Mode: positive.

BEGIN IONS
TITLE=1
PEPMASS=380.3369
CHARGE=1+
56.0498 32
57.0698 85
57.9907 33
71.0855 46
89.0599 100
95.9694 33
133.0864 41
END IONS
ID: The ion is C20H46NO5+. Estimated probability 0.99. tR 44 s. Energy setting: 50.
Assigned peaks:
  57.0698 C4H9+
  71.0855 C5H11+

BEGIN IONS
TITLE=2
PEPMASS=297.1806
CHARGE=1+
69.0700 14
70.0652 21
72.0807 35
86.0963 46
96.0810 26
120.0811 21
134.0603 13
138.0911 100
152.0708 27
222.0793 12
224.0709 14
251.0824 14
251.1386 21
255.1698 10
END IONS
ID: Tentative composition C15H25N2O4+. Estimated probability 0.84. tR 101 s. Energy setting: 50.
Assigned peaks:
  69.0700 C5H9+
  70.0652 C4H8N+
  72.0807 C4H10N+
  86.0963 C5H12N+
  96.0810 C6H10N+
  120.0811 C8H10N+ loss of C7H15NO4
  134.0603 C8H8NO+ loss of C7H17NO3
  138.0911 C8H12NO+ loss of C7H13NO3
  152.0708 C8H10NO2+ loss of C7H15NO2
  251.1386 C13H19N2O3+ loss of C2H6O
  255.1698 C13H23N2O3+ loss of C2H2O

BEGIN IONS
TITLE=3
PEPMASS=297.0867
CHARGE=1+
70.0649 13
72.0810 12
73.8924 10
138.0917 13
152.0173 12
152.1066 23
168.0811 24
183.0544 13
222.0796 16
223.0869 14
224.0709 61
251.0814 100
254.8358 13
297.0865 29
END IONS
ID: Likely formula C16H12N2O4 ([M+H]+, ion C16H13N2O4+). Estimated probability 0.85. tR 95 s. Energy setting: 50.
Assigned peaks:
  168.0811 C12H10N+ loss of C4H3NO4
  183.0544 C11H7N2O+ loss of C5H6O3
  223.0869 C14H11N2O+ loss of C2H2O3
  224.0709 C14H10NO2+ loss of C2H3NO2
  251.0814 C15H11N2O2+ loss of CH2O2
  297.0865 C16H13N2O4+ precursor

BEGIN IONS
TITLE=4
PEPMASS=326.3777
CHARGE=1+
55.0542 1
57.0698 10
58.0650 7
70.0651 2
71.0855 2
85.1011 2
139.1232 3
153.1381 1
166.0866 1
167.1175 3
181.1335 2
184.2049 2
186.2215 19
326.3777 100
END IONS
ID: Didecyl-dimethylammonium, CCCCCCCCCC[N+](C)(C)CCCCCCCCCC or a close isomer (C22H48N, [M]+). Likely class: Organonitrogen compounds. Estimated probability 0.95. tR 49 s. Energy setting: 50.
Structure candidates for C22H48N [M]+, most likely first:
  Didecyl-dimethylammonium, CCCCCCCCCC[N+](C)(C)CCCCCCCCCC: 95%
  something else: 5%
Assigned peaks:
  55.0542 C4H7+
  57.0698 C4H9+
  58.0650 C3H8N+
  71.0855 C5H11+
  85.1011 C6H13+
  184.2049 C12H26N+ loss of C10H22
  186.2215 C12H28N+ loss of C10H20
  326.3777 C22H48N+ precursor

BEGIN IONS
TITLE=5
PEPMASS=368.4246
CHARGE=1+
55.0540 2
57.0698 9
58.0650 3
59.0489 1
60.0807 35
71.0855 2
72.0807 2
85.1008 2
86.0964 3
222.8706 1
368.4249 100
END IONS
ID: The ion is C25H54N+. Estimated probability 0.99. tR 48 s. Energy setting: 50.
Assigned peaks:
  55.0540 C4H7+
  57.0698 C4H9+
  58.0650 C3H8N+
  60.0807 C3H10N+
  71.0855 C5H11+
  72.0807 C4H10N+
  85.1008 C6H13+
  86.0964 C5H12N+
  368.4249 C25H54N+ precursor

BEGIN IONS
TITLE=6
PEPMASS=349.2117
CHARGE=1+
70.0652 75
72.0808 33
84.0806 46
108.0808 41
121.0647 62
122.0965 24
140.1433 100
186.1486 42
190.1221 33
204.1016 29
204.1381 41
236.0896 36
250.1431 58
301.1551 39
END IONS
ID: Likely formula C19H28N2O4 ([M+H]+, ion C19H29N2O4+). Estimated probability 0.85. tR 94 s. Energy setting: 50.
Assigned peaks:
  70.0652 C4H8N+
  72.0808 C4H10N+
  84.0806 C5H10N+
  108.0808 C7H10N+
  121.0647 C8H9O+
  122.0965 C8H12N+
  140.1433 C9H18N+
  186.1486 C10H20NO2+ loss of C9H9NO2
  190.1221 C12H16NO+ loss of C7H13NO3
  204.1016 C12H14NO2+ loss of C7H15NO2
  204.1381 C13H18NO+ loss of C6H11NO3
  250.1431 C14H20NO3+ loss of C5H9NO
  301.1551 C17H21N2O3+ loss of C2H8O

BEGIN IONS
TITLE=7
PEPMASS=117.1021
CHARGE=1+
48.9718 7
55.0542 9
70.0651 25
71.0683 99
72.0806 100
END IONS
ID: The ion is C5H13N2O+. Estimated probability 1.00. tR 313 s. Energy setting: 50.
Assigned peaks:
  55.0542 C4H7+ loss of CH6N2O
  70.0651 C4H8N+ loss of CH5NO
  72.0806 C4H10N+ loss of CH3NO

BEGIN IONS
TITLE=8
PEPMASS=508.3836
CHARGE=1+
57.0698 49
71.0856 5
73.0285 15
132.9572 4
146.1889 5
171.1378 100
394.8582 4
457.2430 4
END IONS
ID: Likely formula C26H50O8 ([M+NH4]+, ion C26H54NO8+). Estimated probability 0.97. tR 42 s. Energy setting: 50.
Structure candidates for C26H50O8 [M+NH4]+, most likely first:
  CCCCC(CC)C(=O)OCCOCCOCCOCCOCCOC(=O)C(CC)CCCC: 46%
  CCCCCCCC(=O)OCCOCCOCCOCCOCCOC(=O)C(CC)CCCC: 3%
  something else: 51%
Assigned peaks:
  57.0698 C4H9+
  71.0856 C5H11+
  73.0285 C3H5O2+
  171.1378 C10H19O2+

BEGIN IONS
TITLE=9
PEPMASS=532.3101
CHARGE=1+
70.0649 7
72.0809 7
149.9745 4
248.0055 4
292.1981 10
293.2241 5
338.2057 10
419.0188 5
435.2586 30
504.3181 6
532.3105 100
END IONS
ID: Likely formula C25H43N5O6 ([M+Na]+, ion C25H43N5NaO6+). Likely class: Polypeptides. Estimated probability 0.91. tR 237 s. Energy setting: 50.
Structure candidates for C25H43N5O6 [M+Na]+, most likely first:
  CC(C)C(N)C(=O)NC(C(=O)NC(C(=O)N1CCCC1C(=O)N1CCCC1C(=O)O)C(C)C)C(C)C: 12%
  CCC(C)C(NC(=O)C(C)N)C(=O)NC(CC(C)C)C(=O)N1CCCC1C(=O)N1CCCC1C(=O)O: 6%
  CC(C)CC(N)C(=O)NC(C)C(=O)NC(CC(C)C)C(=O)N1CCCC1C(=O)N1CCCC1C(=O)O: 4%
  something else: 78%
Assigned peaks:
  70.0649 C4H8N+
  72.0809 C4H10N+
  292.1981 C11H26N5O4+
  532.3105 C25H43N5NaO6+ precursor

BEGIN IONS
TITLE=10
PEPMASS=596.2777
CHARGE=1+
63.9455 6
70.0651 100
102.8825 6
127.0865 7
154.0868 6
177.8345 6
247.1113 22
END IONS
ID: Level 4: C30H35F2N7O4 | [M+H]+. tR 357 s. Energy setting: 50.
Assigned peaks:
  70.0651 C4H8N+
  127.0865 C6H11N2O+

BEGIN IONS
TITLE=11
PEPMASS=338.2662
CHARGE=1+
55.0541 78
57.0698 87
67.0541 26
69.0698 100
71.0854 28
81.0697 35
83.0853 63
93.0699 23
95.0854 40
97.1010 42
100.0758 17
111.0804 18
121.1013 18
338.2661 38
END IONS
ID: The ion is C18H37NNaO3+. Another ion of the same compound would help confirm this. Estimated probability 0.98. tR 48 s. Energy setting: 50.
Assigned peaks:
  55.0541 C4H7+
  57.0698 C4H9+
  67.0541 C5H7+
  69.0698 C5H9+
  71.0854 C5H11+
  81.0697 C6H9+
  83.0853 C6H11+
  93.0699 C7H9+
  95.0854 C7H11+
  97.1010 C7H13+
  100.0758 C5H10NO+
  111.0804 C7H11O+
  121.1013 C9H13+
  338.2661 C18H37NNaO3+ precursor

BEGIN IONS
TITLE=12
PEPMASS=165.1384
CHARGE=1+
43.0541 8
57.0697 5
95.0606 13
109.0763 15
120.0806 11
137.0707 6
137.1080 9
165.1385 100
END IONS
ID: The ion is C10H17N2+. Estimated probability 0.95. tR 95 s. Energy setting: 50.
Assigned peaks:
  43.0541 C3H7+ loss of C7H10N2
  57.0697 C4H9+ loss of C6H8N2
  95.0606 C5H7N2+ loss of C5H10
  109.0763 C6H9N2+ loss of C4H8
  120.0806 C8H10N+ loss of C2H7N
  137.1080 C8H13N2+ loss of C2H4
  165.1385 C10H17N2+ precursor

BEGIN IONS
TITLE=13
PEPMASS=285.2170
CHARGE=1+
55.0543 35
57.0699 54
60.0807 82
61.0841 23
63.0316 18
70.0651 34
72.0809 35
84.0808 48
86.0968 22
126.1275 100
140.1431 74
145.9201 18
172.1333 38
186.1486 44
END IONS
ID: Tentative composition C15H29N2O3+. Estimated probability 0.64. tR 50 s. Energy setting: 50.
Assigned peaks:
  55.0543 C4H7+
  57.0699 C4H9+
  60.0807 C3H10N+
  70.0651 C4H8N+
  72.0809 C4H10N+
  84.0808 C5H10N+
  86.0968 C5H12N+ loss of C10H17NO3
  126.1275 C8H16N+ loss of C7H13NO3
  140.1431 C9H18N+ loss of C6H11NO3
  172.1333 C9H18NO2+ loss of C6H11NO
  186.1486 C10H20NO2+ loss of C5H9NO

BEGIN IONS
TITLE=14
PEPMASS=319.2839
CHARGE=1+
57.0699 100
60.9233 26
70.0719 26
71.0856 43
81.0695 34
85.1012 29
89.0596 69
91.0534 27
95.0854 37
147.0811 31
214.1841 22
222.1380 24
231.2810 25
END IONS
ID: Likely formula C18H38O4 ([M+H]+, ion C18H39O4+). Estimated probability 0.94. tR 46 s. Energy setting: 50.
Structure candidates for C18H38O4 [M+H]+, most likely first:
  Triethylene Glycol Monododecyl Ether, CCCCCCCCCCCCOCCOCCOCCO: 18%
  something else: 82%
Assigned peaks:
  57.0699 C4H9+
  71.0856 C5H11+
  81.0695 C6H9+
  85.1012 C6H13+
  91.0534 C7H7+
  95.0854 C7H11+

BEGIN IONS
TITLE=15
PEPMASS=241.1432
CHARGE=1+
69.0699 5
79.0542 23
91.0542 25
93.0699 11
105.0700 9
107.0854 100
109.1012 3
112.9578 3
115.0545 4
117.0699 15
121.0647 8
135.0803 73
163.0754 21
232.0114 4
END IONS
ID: Likely formula C13H20O4 ([M+H]+, ion C13H21O4+). Estimated probability 0.96. tR 45 s. Energy setting: 50.
Structure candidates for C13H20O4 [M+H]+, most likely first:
  CCOC(=O)C(C)=CC1C(C(=O)OC)C1(C)C: 12%
  1-O-ethyl 9-O-methyl (2E,7E)-2-methylnona-2,7-dienedioate, CCOC(=O)C(C)=CCCCC=CC(=O)OC: 6%
  CCOC(=O)C1C(C=C(C)C(=O)OC)C1(C)C: 5%
  CCOC(=O)C(C)=CC=CCC(C)C(=O)OC: 4%
  something else: 73%
Assigned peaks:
  69.0699 C5H9+ loss of C8H12O4
  79.0542 C6H7+ loss of C7H14O4
  91.0542 C7H7+ loss of C6H14O4
  93.0699 C7H9+ loss of C6H12O4
  105.0700 C8H9+ loss of C5H12O4
  107.0854 C8H11+ loss of C5H10O4
  115.0545 C9H7+ loss of C4H14O4
  117.0699 C9H9+ loss of C4H12O4
  121.0647 C8H9O+ loss of C5H12O3
  135.0803 C9H11O+ loss of C4H10O3
  163.0754 C10H11O2+ loss of C3H10O2

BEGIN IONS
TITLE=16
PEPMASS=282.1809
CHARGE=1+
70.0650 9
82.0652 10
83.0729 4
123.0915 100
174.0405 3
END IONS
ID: Likely formula C14H23N3O3 ([M+H]+, ion C14H24N3O3+). Estimated probability 0.86. tR 91 s. Energy setting: 50.
Assigned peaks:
  70.0650 C4H8N+
  82.0652 C5H8N+
  123.0915 C7H11N2+ loss of C7H13NO3

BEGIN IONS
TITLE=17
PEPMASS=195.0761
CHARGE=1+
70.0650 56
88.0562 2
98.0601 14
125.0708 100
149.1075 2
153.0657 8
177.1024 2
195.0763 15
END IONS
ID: The ion is C9H11N2O3+. Estimated probability 1.00. tR 115 s. Energy setting: 50.
Assigned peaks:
  70.0650 C4H8N+ loss of C5H3NO3
  98.0601 C5H8NO+ loss of C4H3NO2
  125.0708 C6H9N2O+ loss of C3H2O2
  153.0657 C7H9N2O2+ loss of C2H2O
  195.0763 C9H11N2O3+ precursor

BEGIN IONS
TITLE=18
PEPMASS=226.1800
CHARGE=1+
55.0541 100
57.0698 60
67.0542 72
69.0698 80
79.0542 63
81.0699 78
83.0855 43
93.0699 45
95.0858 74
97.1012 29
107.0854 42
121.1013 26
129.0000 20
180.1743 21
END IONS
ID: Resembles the [M+H-H2O]+ spectrum of FA 13:1;O2 (m/z 227.1642); the precursor differs by +HN -O. Ion formula C13H24NO2+. Most simply O replaced by NH (such as acid to amide), position undetermined. The scaffold is a hypothesis. tR 47 s. Energy setting: 50.
Assigned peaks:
  55.0541 C4H7+ loss of C9H17NO2
  57.0698 C4H9+ loss of C9H15NO2
  67.0542 C5H7+ loss of C8H17NO2
  69.0698 C5H9+ loss of C8H15NO2
  79.0542 C6H7+ loss of C7H17NO2
  81.0699 C6H9+ loss of C7H15NO2
  83.0855 C6H11+ loss of C7H13NO2
  93.0699 C7H9+ loss of C6H15NO2
  95.0858 C7H11+ loss of C6H13NO2
  97.1012 C7H13+ loss of C6H11NO2
  107.0854 C8H11+ loss of C5H13NO2
  121.1013 C9H13+ loss of C4H11NO2
  180.1743 C12H22N+ loss of CH2O2

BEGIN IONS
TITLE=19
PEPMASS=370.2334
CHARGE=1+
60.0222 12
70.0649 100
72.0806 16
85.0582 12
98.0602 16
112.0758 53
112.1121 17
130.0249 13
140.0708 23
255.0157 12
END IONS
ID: Likely formula C18H31N3O5 ([M+H]+, ion C18H32N3O5+). Estimated probability 0.83. tR 96 s. Energy setting: 50.
Assigned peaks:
  70.0649 C4H8N+
  72.0806 C4H10N+
  98.0602 C5H8NO+
  112.0758 C6H10NO+
  112.1121 C7H14N+
  130.0249 C3H4N3O3+
  140.0708 C7H10NO2+

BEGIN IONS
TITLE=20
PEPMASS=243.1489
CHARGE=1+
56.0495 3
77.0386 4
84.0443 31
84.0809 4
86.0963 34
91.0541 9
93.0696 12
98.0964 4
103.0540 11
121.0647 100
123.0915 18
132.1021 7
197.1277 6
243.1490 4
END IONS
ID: The ion is C15H19N2O+. Estimated probability 0.99. tR 96 s. Energy setting: 50.
Assigned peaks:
  84.0443 C4H6NO+ loss of C11H13N
  84.0809 C5H10N+ loss of C10H9NO
  86.0963 C5H12N+ loss of C10H7NO
  91.0541 C7H7+ loss of C8H12N2O
  93.0696 C7H9+ loss of C8H10N2O
  98.0964 C6H12N+ loss of C9H7NO
  103.0540 C8H7+ loss of C7H12N2O
  121.0647 C8H9O+ loss of C7H10N2
  123.0915 C7H11N2+ loss of C8H8O
  243.1490 C15H19N2O+ precursor

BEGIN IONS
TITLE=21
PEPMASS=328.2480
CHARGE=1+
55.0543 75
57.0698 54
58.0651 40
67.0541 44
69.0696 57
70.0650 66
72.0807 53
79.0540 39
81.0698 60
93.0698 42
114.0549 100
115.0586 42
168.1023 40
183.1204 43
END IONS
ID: The ion is C18H34NO4+. Estimated probability 1.00. tR 49 s. Energy setting: 50.
Structure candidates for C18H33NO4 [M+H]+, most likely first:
  10-nitrooleic acid, CCCCCCCCC(=CCCCCCCCC(=O)O)[N+](=O)[O-]: 28%
  9-nitrooctadecenoic acid, CCCCCCCCC=C(CCCCCCCC(=O)O)[N+](=O)[O-]: 7%
  something else: 65%
Assigned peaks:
  55.0543 C4H7+
  57.0698 C4H9+
  58.0651 C3H8N+
  67.0541 C5H7+
  69.0696 C5H9+
  70.0650 C4H8N+
  72.0807 C4H10N+
  79.0540 C6H7+
  81.0698 C6H9+
  93.0698 C7H9+
  114.0549 C5H8NO2+
  168.1023 C9H14NO2+ loss of C9H20O2

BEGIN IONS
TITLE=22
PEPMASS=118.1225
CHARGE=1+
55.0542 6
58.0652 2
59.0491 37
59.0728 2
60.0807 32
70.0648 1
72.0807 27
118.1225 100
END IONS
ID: Likely formula C6H16NO ([M]+, ion C6H16NO+). Estimated probability 0.84. tR 152 s. Energy setting: 50.
Structure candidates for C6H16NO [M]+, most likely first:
  2-methylcholine, CC(O)C[N+](C)(C)C: 44%
  3-hydroxypropyl(trimethyl)azanium, C[N+](C)(C)CCCO: 26%
  something else: 30%
Assigned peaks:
  55.0542 C4H7+ loss of C2H9NO
  58.0652 C3H8N+ loss of C3H8O
  59.0491 C3H7O+ loss of C3H9N
  60.0807 C3H10N+ loss of C3H6O
  72.0807 C4H10N+ loss of C2H6O
  118.1225 C6H16NO+ precursor

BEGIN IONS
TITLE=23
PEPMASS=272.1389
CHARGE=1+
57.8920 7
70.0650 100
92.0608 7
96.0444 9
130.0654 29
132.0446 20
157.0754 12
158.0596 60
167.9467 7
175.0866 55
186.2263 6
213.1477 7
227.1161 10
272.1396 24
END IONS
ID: Likely formula C15H17N3O2 ([M+H]+, ion C15H18N3O2+). Estimated probability 0.89. tR 176 s. Energy setting: 50.
Assigned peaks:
  70.0650 C4H8N+
  96.0444 C5H6NO+ loss of C10H12N2O
  130.0654 C9H8N+ loss of C6H10N2O2
  132.0446 C8H6NO+ loss of C7H12N2O
  157.0754 C10H9N2+ loss of C5H9NO2
  158.0596 C10H8NO+ loss of C5H10N2O
  175.0866 C10H11N2O+ loss of C5H7NO
  272.1396 C15H18N3O2+ precursor

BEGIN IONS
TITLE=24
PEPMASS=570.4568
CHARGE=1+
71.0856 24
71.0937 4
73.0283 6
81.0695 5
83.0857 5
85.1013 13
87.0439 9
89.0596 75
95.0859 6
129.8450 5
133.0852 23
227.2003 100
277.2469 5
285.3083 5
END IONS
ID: Likely formula C29H60O9 ([M+NH4]+, ion C29H64NO9+). Estimated probability 0.92. tR 44 s. Energy setting: 50.
Structure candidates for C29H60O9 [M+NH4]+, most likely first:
  CCCCCCCCCCCCCOCCOCCOCCOCCOCCOCCOCCOCCO: 26%
  CC(C)CCCCCCCCCCOCCOCCOCCOCCOCCOCCOCCOCCO: 6%
  CCCCCCCCCCOCCOCCOCCOCCOCCOCCOCCOCCOC(C)C: 5%
  CCCCCCCCCCCOCCOCCOCCOCCOCCOCCOCCOCCOCC (in silico): 3%
  something else: 60%
Assigned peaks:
  71.0856 C5H11+
  73.0283 C3H5O2+
  81.0695 C6H9+
  83.0857 C6H11+
  85.1013 C6H13+
  87.0439 C4H7O2+
  89.0596 C4H9O2+
  95.0859 C7H11+
  133.0852 C6H13O3+
  227.2003 C14H27O2+

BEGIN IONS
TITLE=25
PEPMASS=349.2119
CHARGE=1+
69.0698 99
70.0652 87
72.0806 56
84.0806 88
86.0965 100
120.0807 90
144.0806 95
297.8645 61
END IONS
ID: Tentative composition C19H29N2O4+. Likely class: Carboxylic acids and derivatives. Estimated probability 0.85. tR 51 s. Energy setting: 50.
Structure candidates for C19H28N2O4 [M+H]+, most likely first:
  CCCC(=O)NC(CC(C)C)C(=O)NC(Cc1ccccc1)C(=O)O: 32%
  CCCC(=O)NC(C(=O)NC(Cc1ccccc1)C(=O)O)C(C)CC: 9%
  something else: 59%
Assigned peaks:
  69.0698 C5H9+
  70.0652 C4H8N+
  72.0806 C4H10N+
  84.0806 C5H10N+
  86.0965 C5H12N+
  120.0807 C8H10N+
  144.0806 C10H10N+

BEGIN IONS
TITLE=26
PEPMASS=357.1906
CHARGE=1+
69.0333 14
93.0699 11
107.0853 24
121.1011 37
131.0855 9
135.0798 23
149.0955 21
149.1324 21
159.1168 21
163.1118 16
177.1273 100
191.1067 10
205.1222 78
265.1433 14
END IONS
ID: Likely formula C18H28O7 ([M+H]+, ion C18H29O7+). Estimated probability 0.94. tR 44 s. Energy setting: 50.
Assigned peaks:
  69.0333 C4H5O+
  93.0699 C7H9+
  107.0853 C8H11+
  121.1011 C9H13+
  131.0855 C10H11+
  135.0798 C9H11O+
  149.0955 C10H13O+
  149.1324 C11H17+
  159.1168 C12H15+ loss of C6H14O7
  163.1118 C11H15O+ loss of C7H14O6
  177.1273 C12H17O+ loss of C6H12O6
  191.1067 C12H15O2+ loss of C6H14O5
  205.1222 C13H17O2+ loss of C5H12O5
  265.1433 C15H21O4+ loss of C3H8O3

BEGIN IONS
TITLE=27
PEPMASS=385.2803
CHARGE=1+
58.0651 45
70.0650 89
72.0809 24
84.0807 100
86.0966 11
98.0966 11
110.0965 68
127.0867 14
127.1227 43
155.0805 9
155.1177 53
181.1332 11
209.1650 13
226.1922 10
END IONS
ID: Tentative composition C19H37N4O4+. Estimated probability 0.53. tR 162 s. Energy setting: 50.
Assigned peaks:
  58.0651 C3H8N+
  70.0650 C4H8N+
  72.0809 C4H10N+
  84.0807 C5H10N+
  86.0966 C5H12N+
  98.0966 C6H12N+
  110.0965 C7H12N+
  127.0867 C6H11N2O+
  127.1227 C7H15N2+
  155.0805 C7H11N2O2+
  155.1177 C8H15N2O+
  181.1332 C10H17N2O+
  209.1650 C12H21N2O+ loss of C7H16N2O3

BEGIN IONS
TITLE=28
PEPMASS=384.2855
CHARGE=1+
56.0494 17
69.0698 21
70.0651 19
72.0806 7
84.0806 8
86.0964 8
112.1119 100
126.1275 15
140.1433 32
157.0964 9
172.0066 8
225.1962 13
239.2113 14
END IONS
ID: Likely formula C20H37N3O4 ([M+H]+, ion C20H38N3O4+). Estimated probability 0.77. tR 49 s. Energy setting: 50.
Assigned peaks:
  56.0494 C3H6N+
  69.0698 C5H9+
  70.0651 C4H8N+
  72.0806 C4H10N+
  84.0806 C5H10N+
  86.0964 C5H12N+
  112.1119 C7H14N+
  126.1275 C8H16N+
  140.1433 C9H18N+
  157.0964 C7H13N2O2+
  225.1962 C13H25N2O+ loss of C7H13NO3
  239.2113 C14H27N2O+ loss of C6H11NO3

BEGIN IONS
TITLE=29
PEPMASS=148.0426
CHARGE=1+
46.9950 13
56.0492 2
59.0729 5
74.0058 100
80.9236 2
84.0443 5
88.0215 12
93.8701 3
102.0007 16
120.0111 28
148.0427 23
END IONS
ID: The ion is C5H10NO2S+. Estimated probability 0.99. tR 370 s. Energy setting: 50.
Assigned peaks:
  46.9950 CH3S+ loss of C4H7NO2
  74.0058 C2H4NS+ loss of C3H6O2
  84.0443 C4H6NO+ loss of CH4OS
  88.0215 C3H6NS+ loss of C2H4O2
  102.0007 C3H4NOS+ loss of C2H6O
  120.0111 C3H6NO2S+ loss of C2H4
  148.0427 C5H10NO2S+ precursor

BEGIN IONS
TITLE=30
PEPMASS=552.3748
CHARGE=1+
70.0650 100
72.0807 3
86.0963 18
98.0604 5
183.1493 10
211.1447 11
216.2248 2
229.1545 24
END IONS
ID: The ion is C28H50N5O6+. Estimated probability 1.00. tR 105 s. Energy setting: 50.
Assigned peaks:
  70.0650 C4H8N+
  86.0963 C5H12N+
  98.0604 C5H8NO+
  183.1493 C10H19N2O+
  211.1447 C11H19N2O2+
  229.1545 C11H21N2O3+

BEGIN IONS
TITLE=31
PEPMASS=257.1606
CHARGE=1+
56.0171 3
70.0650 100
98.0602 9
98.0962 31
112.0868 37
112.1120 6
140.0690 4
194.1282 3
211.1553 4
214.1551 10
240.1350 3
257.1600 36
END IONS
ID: Likely formula C11H20N4O3 ([M+H]+, ion C11H21N4O3+). Estimated probability 0.82. tR 327 s. Energy setting: 50.
Assigned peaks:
  70.0650 C4H8N+ loss of C7H13N3O3
  98.0602 C5H8NO+ loss of C6H13N3O2
  98.0962 C6H12N+ loss of C5H9N3O3
  112.0868 C5H10N3+ loss of C6H11NO3
  112.1120 C7H14N+ loss of C4H7N3O3
  214.1551 C10H20N3O2+ loss of HNCO
  257.1600 C11H21N4O3+ precursor

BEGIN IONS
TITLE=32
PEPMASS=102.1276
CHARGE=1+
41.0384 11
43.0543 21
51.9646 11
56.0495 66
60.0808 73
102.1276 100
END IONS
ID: The ion is C6H16N+. Likely class: Organonitrogen compounds. Estimated probability 1.00. tR 40 s. Energy setting: 50.
Assigned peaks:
  41.0384 C3H5+ loss of C3H11N
  43.0543 C3H7+ loss of C3H9N
  60.0808 C3H10N+ loss of C3H6
  102.1276 C6H16N+ precursor

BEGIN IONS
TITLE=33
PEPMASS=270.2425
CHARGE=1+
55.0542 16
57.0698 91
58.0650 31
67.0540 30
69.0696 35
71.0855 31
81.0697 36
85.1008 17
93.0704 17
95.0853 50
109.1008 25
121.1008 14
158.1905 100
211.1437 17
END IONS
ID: The ion is C16H32NO2+. Estimated probability 0.98. tR 47 s. Energy setting: 50.
Assigned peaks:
  55.0542 C4H7+
  57.0698 C4H9+
  58.0650 C3H8N+
  67.0540 C5H7+
  69.0696 C5H9+
  71.0855 C5H11+ loss of C11H21NO2
  81.0697 C6H9+ loss of C10H23NO2
  85.1008 C6H13+ loss of C10H19NO2
  93.0704 C7H9+ loss of C9H23NO2
  95.0853 C7H11+ loss of C9H21NO2
  109.1008 C8H13+ loss of C8H19NO2
  121.1008 C9H13+ loss of C7H19NO2
  158.1905 C10H24N+ loss of C6H8O2

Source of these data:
Mass spectrometer: Thermo Orbitrap Exploris 240
Run type: pooled QC
This injection: material: Bacterial cells
Data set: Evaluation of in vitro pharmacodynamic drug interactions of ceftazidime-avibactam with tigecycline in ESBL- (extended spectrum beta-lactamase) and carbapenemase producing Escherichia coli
